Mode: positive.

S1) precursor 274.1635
- abundant: 71.048 [C4H7O+],85.029 [C4H5O2+],113.060 [C6H9O2+],130.050 [C5H8NO3+],130.094,144.100 [C7H14NO2+],145.103
- less abundant: 84.083,98.975,118.084 [C5H12NO2+],138.057,158.124,186.112 [C9H16NO3+ (C4H8O2 lost)],214.092,229.098,256.261,274.163 [C13H24NO5+ (precursor)]
- low abundance: 136.035
Call: Level 3: CAR 6:1;O | C13H23NO5 | [M+H]+. RT 274 s.

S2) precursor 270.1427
- abundant: 144.103 [C7H14NO2+]
- less abundant: 118.086 [C5H12NO2+],127.097,138.055 [C7H8NO2+],156.067,188.008
- low abundance: 58.065,67.055 [C5H7+],130.095,138.045
Call: The ion is C12H20N3O4+. This ion alone may not settle the call. Estimated probability 0.93. RT 272 s.

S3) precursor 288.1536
- abundant: 109.075 [C6H9N2+],168.113 [C8H14N3O+]
- less abundant: 97.074 [C5H9N2+],126.102 [C6H12N3+],144.100 [C7H14NO2+],204.112 [C11H14N3O+ (CH8O4 lost)],234.122 [C12H16N3O2+ (3 H2O lost)],252.134 [C12H18N3O3+ (2 H2O lost)]
- low abundance: 81.029,82.058,95.059,97.026,98.976,112.088,121.076,123.078 [C3H11N2O3+],124.085,125.068,125.075,126.063,136.086,138.110,150.100 [C8H12N3+],159.131,164.116,188.129,206.130,223.117
Call: C12H22N3O5+; most likely C12H21N3O5 as [M+H]+. No structure assigned. Estimated probability 0.98. RT 273 s.
Ranked candidates for C12H21N3O5 [M+H]+: CN(CCc1c[nH]cn1)C(C=O)C(O)C(O)C(O)CO (in silico), p=15%; other, p=85%

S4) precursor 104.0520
- abundant: 44.050 [C2H6N+ (C2H4S lost)],45.035,58.065 [C3H8N+ (CH2S lost)],60.081 [C3H10N+ (CS lost)]
- less abundant: 45.058,59.074
- low abundance: 42.035,56.048,59.051,61.009
Call: C4H10NS+; most likely C4H9NS as [M+H]+. No structure assigned. Estimated probability 0.96. RT 266 s.
Ranked candidates for C4H9NS [M+H]+: Thiomorpholine, C1CSCCN1, p=32%; 2-methyl-1,3-thiazolidine, CC1NCCS1, p=5%; other, p=63%

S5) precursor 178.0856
- abundant: 178.085 [C10H12NO2+ (precursor)]
- less abundant: 118.087,119.087 [C9H11+ (CHNO2 lost)],132.045 [C8H6NO+ (C2H6O lost)],134.094,150.058
- low abundance: 53.040 [C4H5+],59.071,70.028 [C3H4NO+],77.038 [C6H5+],79.055 [C6H7+ (C4H5NO2 lost)],88.020,119.093,120.096,132.081 [C9H10N+ (CH2O2 lost)],150.090 [C9H12NO+ (CO lost)]
Call: The ion is C10H12NO2+. Estimated probability 0.97. RT 266 s.

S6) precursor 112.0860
- abundant: 43.030,70.064 [C4H8N+ (CH2N2 lost)],83.061 [C4H7N2+ (CH3N lost)]
- less abundant: 42.036,95.062
- low abundance: 82.051
Call: The ion is C5H10N3+. Estimated probability 0.97. RT 265 s.

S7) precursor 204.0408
- abundant: 101.016 [C3H5N2S+]
- less abundant: 92.049 [C6H6N+],94.064 [C6H8N+],138.053
- low abundance: 58.994,74.004,78.034 [C5H4N+],83.998,84.046,96.046,102.010,102.967
Call: C6H10N3O3S+; most likely C6H9N3O3S as [M+H]+. No structure assigned. Class: Carboxylic acids and derivatives. Estimated probability 0.94. RT 271 s.
Ranked candidates for C6H9N3O3S [M+H]+: NC1=NC(C(=O)NCC(=O)O)CS1 (in silico), p=14%; other, p=86%

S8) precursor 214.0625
- abundant: 95.059 [C5H7N2+]
- less abundant: 68.048 [C4H6N+],70.070,82.050,83.062 [C4H7N2+],98.973,110.070 [C5H8N3+],119.073,125.016 [C5H5N2S+ (C3H7NO2 lost)],127.029,170.076 [C7H12N3S+ (CO2 lost)]
- low abundance: 56.049,58.994,88.021,93.044,111.054,118.065 [C8H8N+ (H4N2O2S lost)],136.074,142.081,186.083,198.128
Call: C8H12N3O2S+; most likely C8H11N3O2S as [M+H]+. No structure assigned. Class: Carboxylic acids and derivatives. Estimated probability 0.91. RT 275 s.
Ranked candidates for C8H11N3O2S [M+H]+: O=C(O)C1CSC(Cc2cnc[nH]2)N1 (in silico), p=18%; O=C(O)C1(Cc2cnc[nH]2)NCCS1, p=4%; other, p=78%

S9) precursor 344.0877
- abundant: 98.985 [CH4ClO3+],132.079 [C9H10N+],154.044,166.040 [C9H9ClN+],174.995,196.053 [C10H11ClNO+],198.971,232.048,280.120,298.087,326.076 [C15H17ClNO5+ (H2O lost)]
- less abundant: 84.081 [C5H10N+],112.088,144.104,280.077,327.080
Call: The ion is C15H19ClNO6+. This ion alone may not settle the call. Estimated probability 0.95. RT 275 s.

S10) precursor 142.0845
- abundant: 60.054,68.048 [C4H6N+ (C3H6O2 lost)],82.068,82.999,96.080 [C6H10N+ (CH2O2 lost)]
- less abundant: 41.038 [C3H5+],61.027 [C2H5O2+ (C5H7N lost)],69.045,93.042
Call: C7H12NO2+; most likely C7H11NO2 as [M+H]+. No structure assigned. Estimated probability 0.90. RT 269 s.

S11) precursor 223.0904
- abundant: 60.044 [C2H6NO+],61.039,81.033 [C5H5O+],85.028 [C4H5O2+],97.027 [C5H5O2+],98.975,149.022,191.000,207.030
- less abundant: 69.031 [C4H5O+],96.042 [C5H6NO+],98.059 [C5H8NO+],99.973,116.067,118.063,119.069 [C5H11O3+],121.030,126.057,144.062,144.071,152.032 [C7H6NO3+ (H9NO3 lost)],182.122
- low abundance: 71.952,72.045,80.048,154.040,154.049,209.017
Call: C7H15N2O6+; most likely C7H14N2O6 as [M+H]+. No structure assigned. Class: Organooxygen compounds. Estimated probability 0.98. RT 269 s.
Ranked candidates for C7H14N2O6 [M+H]+: NC(=O)NC1OC(CO)C(O)C(O)C1O, p=26%; other, p=74%

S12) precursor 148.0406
- abundant: 46.995 [CH3S+],74.005 [C2H4NS+ (C3H6O2 lost)]
- less abundant: 56.049 [C3H6N+ (C2H4O2S lost)],71.048 [C4H7O+ (CH3NOS lost)],88.021 [C3H6NS+ (C2H4O2 lost)],101.999 [C3H4NOS+ (C2H6O lost)],102.018,119.059,133.021
- low abundance: 43.017,43.053,44.978,45.031,58.064 [C3H8N+ (C2H2O2S lost)],70.062,96.081,112.074,120.012 [C3H6NO2S+ (C2H4 lost)]
Call: C5H10NO2S+; most likely C5H9NO2S as [M+H]+. No structure assigned. Class: Carboxylic acids and derivatives. Estimated probability 0.94. RT 267 s.

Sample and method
Preparation in this study: UPLC-QTOF-MS of vinegar, positive mode.
Study design: Metabolites in vinegar were profiled by UPLC-QTOF-MS.
This injection: method: positive mode UPLC-QTOF; run type: pooled QC
Dataset: Analysis of metabolites in vinegar using UPLC-Qtof-MS
Tags: vinegar
